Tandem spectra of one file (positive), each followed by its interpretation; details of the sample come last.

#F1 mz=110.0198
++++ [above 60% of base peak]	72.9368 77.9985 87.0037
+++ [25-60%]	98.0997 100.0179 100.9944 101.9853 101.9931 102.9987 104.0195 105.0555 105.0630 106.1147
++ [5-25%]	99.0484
No annotation. Observed at 11.1 min.

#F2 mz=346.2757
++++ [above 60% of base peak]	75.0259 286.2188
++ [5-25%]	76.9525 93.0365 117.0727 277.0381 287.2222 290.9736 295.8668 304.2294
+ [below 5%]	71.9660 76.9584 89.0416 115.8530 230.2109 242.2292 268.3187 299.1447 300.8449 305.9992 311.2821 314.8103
Unassigned. Observed at 11.2 min.

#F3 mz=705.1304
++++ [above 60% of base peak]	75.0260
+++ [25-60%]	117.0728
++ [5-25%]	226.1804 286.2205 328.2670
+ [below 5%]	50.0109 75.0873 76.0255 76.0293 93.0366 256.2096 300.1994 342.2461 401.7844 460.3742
No annotation. Observed at 12.3 min.

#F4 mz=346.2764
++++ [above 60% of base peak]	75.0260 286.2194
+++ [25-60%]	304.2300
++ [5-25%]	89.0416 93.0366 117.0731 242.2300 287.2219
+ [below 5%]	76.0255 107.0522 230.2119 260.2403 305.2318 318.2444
No confident match or formula. Observed at 12.5 min.

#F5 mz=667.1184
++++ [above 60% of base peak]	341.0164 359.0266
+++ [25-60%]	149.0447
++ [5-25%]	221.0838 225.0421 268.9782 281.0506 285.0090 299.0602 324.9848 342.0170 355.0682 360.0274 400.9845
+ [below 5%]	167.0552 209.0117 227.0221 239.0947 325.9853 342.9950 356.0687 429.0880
Not annotated. Observed at 12.5 min.

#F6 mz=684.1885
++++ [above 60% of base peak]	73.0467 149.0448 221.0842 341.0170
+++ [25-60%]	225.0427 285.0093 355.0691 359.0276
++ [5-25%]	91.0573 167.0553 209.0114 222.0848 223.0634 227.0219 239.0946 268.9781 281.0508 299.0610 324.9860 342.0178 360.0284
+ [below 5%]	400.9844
Unknown. Observed at 12.6 min.

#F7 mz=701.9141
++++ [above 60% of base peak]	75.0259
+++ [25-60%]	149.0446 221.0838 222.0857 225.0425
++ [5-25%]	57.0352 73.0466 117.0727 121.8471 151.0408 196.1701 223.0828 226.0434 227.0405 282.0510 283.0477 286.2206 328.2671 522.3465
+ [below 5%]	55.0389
No confident match or formula. Observed at 12.7 min.

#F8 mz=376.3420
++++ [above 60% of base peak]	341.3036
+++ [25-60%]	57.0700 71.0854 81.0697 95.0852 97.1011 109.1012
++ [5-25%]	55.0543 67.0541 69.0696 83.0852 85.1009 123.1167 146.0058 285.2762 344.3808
C21H42O4, [M+NH4]+: MG 18:0 or an isomer (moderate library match). The spectrum gives chain length, not branching or attachment site. Compound class: monoacylglycerol. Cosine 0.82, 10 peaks. Observed at 12.8 min.
Assigned peaks: 341.3036 C21H41O3+; 123.1167 C9H15+; 109.1012 C8H13+; 97.1011 C7H13+; 95.0852 C7H11+; 85.1009 C6H13+; 83.0852 C6H11+; 81.0697 C6H9+; 71.0854 C5H11+

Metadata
Organisms in the study include: Aspergillaceae sp., Meruliaceae sp.
Acquired on: Q Exactive Plus
Extract: 50/50 methanol/water
Material: unwetted wood shavings
Dataset: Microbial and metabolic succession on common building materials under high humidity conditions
